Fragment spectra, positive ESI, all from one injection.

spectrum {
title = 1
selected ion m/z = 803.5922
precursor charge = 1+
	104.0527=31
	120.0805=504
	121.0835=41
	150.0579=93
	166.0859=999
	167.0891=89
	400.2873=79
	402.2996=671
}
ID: Ion formula C50H79N2O6+; adduct and structure open. Likely class: Carboxylic acids and derivatives. Observed at 940 s.
Annotated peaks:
  120.0805 = C8H10N+
  166.0859 = C9H12NO2+
  402.2996 = C25H40NO3+

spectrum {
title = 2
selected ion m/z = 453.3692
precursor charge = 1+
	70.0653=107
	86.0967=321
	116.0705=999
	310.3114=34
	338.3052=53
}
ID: C26H49N2O4+; most likely C26H48N2O4 as [M+H]+. No structure assigned. Likely class: Carboxylic acids and derivatives. Observed at 945 s.
Annotated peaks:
  70.0653 = C4H8N+
  86.0967 = C5H12N+
  116.0705 = C5H10NO2+
  338.3052 = C21H40NO2+

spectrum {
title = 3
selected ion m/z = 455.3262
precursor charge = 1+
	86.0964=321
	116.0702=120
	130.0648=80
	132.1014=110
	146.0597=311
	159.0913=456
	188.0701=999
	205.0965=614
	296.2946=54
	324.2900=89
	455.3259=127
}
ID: C28H43N2O3+; most likely C28H42N2O3 as [M+H]+. No structure assigned. Likely class: Carboxylic acids and derivatives. Observed at 954 s.
Annotated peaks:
  86.0964 = C5H12N+
  116.0702 = C5H10NO2+
  130.0648 = C9H8N+
  132.1014 = C6H14NO2+
  146.0597 = C9H8NO+
  159.0913 = C10H11N2+
  188.0701 = C11H10NO2+
  205.0965 = C11H13N2O2+
  296.2946 = C19H38NO+
  324.2900 = C20H38NO2+
  455.3259 = C28H43N2O3+ (precursor)

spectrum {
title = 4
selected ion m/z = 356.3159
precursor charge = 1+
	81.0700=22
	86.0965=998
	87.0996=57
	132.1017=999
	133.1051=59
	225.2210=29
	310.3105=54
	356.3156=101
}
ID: Level 2: C21H41NO3 | [M+H]+ | CCCCCCCCCCCCCCC(=O)NC(CC(C)C)C(=O)O Branching and double-bond position are not determined by this spectrum. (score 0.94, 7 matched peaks). Observed at 959 s.
Annotated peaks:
  81.0700 = C6H9+
  86.0965 = C5H12N+
  132.1017 = C6H14NO2+
  225.2210 = C15H29O+
  356.3156 = C21H42NO3+ (precursor)

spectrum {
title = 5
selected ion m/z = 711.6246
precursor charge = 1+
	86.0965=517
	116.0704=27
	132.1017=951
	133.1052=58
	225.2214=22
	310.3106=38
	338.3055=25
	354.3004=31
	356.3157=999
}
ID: Ion formula C42H83N2O6+; adduct and structure open. Likely class: Carboxylic acids and derivatives. Observed at 961 s.
Annotated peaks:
  86.0965 = C5H12N+
  132.1017 = C6H14NO2+
  356.3157 = C21H42NO3+

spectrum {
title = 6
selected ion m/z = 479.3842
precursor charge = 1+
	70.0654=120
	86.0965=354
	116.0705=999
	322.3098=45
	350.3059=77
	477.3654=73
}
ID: C28H51N2O4+; most likely C28H50N2O4 as [M+H]+. No structure assigned. Likely class: Carboxylic acids and derivatives. Observed at 967 s.
Annotated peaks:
  70.0654 = C4H8N+
  86.0965 = C5H12N+
  116.0705 = C5H10NO2+
  322.3098 = C21H40NO+
  350.3059 = C22H40NO2+

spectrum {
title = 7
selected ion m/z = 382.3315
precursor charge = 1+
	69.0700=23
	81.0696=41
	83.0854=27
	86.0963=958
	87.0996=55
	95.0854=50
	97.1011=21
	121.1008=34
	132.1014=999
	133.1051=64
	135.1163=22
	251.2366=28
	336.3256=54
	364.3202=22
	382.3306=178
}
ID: Ion formula C23H44NO3+; adduct and structure open. Observed at 978 s.
Annotated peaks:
  81.0696 = C6H9+
  86.0963 = C5H12N+
  95.0854 = C7H11+
  132.1014 = C6H14NO2+
  336.3256 = C22H42NO+
  382.3306 = C23H44NO3+ (precursor)

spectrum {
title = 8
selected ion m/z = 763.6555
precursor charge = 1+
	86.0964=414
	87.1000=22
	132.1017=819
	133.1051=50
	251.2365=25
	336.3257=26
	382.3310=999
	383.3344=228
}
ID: Ion formula C46H87N2O6+; adduct and structure open. Likely class: Carboxylic acids and derivatives. Observed at 981 s.
Annotated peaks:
  86.0964 = C5H12N+
  132.1017 = C6H14NO2+
  382.3310 = C23H44NO3+

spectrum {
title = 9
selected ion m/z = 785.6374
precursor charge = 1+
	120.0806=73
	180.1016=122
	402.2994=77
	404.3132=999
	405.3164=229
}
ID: Ion formula C46H86N2NaO6+; adduct and structure open. Another ion of the same compound would help confirm this. Observed at 982 s.
Annotated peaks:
  120.0806 = C8H10N+
  180.1016 = C10H14NO2+
  404.3132 = C23H43NNaO3+

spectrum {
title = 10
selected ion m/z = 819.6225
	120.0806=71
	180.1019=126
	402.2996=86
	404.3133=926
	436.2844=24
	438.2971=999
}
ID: Unknown. Observed at 983 s.

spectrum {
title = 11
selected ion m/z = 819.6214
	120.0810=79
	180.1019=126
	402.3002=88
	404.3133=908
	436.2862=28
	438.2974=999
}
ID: No confident match or formula. Observed at 985 s.

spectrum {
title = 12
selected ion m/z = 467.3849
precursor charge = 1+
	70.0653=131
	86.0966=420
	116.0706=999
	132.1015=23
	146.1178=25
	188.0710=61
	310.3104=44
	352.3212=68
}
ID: C27H51N2O4+; most likely C27H50N2O4 as [M+H]+. No structure assigned. Likely class: Carboxylic acids and derivatives. Observed at 988 s.
Annotated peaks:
  70.0653 = C4H8N+
  86.0966 = C5H12N+
  116.0706 = C5H10NO2+
  188.0710 = C11H10NO2+
  310.3104 = C20H40NO+
  352.3212 = C22H42NO2+

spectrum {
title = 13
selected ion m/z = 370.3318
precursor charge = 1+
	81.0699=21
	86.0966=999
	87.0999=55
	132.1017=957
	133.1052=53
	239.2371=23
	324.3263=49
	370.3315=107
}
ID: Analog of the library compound (CCCCCCCCCCCCCCCCC(=O)NC(CC(C)C)C(=O)O); mass difference -14.0157, -CH2. Likely C22H43NO3, observed as [M+H]+. Probably one CH2 fewer (demethylated form or lower homolog); the site is not known. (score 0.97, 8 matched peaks). Observed at 1003 s.
Annotated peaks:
  81.0699 = C6H9+
  86.0966 = C5H12N+
  132.1017 = C6H14NO2+
  239.2371 = C16H31O+
  370.3315 = C22H44NO3+ (precursor)

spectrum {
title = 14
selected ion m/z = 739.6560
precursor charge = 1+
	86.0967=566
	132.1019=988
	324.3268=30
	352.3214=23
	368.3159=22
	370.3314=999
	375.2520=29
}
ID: Ion formula C44H87N2O6+; adduct and structure open. Likely class: Carboxylic acids and derivatives. Observed at 1005 s.
Annotated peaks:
  86.0967 = C5H12N+
  132.1019 = C6H14NO2+
  370.3314 = C22H44NO3+

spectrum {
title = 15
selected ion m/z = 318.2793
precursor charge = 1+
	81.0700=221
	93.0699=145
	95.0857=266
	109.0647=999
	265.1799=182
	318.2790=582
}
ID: Ion formula C21H36NO+; adduct and structure open. Observed at 1008 s.
Annotated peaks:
  81.0700 = C6H9+
  93.0699 = C7H9+
  95.0857 = C7H11+
  109.0647 = C7H9O+
  318.2790 = C21H36NO+ (precursor)

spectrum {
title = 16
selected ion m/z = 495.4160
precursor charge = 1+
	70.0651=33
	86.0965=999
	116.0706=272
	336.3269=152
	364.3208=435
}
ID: C29H55N2O4+; most likely C29H54N2O4 as [M+H]+. No structure assigned. Likely class: Carboxylic acids and derivatives. Observed at 1012 s.
Annotated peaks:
  86.0965 = C5H12N+
  116.0706 = C5H10NO2+
  336.3269 = C22H42NO+
  364.3208 = C23H42NO2+

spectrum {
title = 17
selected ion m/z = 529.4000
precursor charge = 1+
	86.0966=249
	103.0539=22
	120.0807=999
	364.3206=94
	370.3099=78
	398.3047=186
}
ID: Ion formula C32H53N2O4+; adduct and structure open. Likely class: Carboxylic acids and derivatives. Observed at 1014 s.
Annotated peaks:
  86.0966 = C5H12N+
  120.0807 = C8H10N+
  364.3206 = C23H42NO2+
  370.3099 = C25H40NO+
  398.3047 = C26H40NO2+

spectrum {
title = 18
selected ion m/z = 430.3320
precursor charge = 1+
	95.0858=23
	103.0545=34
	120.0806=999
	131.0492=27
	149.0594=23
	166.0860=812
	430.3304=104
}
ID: C27H44NO3+; most likely C27H43NO3 as [M+H]+. No structure assigned. Likely class: Carboxylic acids and derivatives. Observed at 1016 s.
Annotated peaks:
  120.0806 = C8H10N+
  166.0860 = C9H12NO2+
  430.3304 = C27H44NO3+ (precursor)

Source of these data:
Organism: Pseudoalteromonas
Mass spectrometer: impact II
Study design: Bacteria isolated from Scleractinia corals were cultured on agar or in broth and extracted, either wet or lyophilized. Extracts were tested for activity against pathogenic Vibrio, relevant to Stony Coral Tissue Loss Disease. Media, solvent and LC-MS blanks are included.
Sample: medium: agar; extract: Wet; strain: Cnat-2-18
Title: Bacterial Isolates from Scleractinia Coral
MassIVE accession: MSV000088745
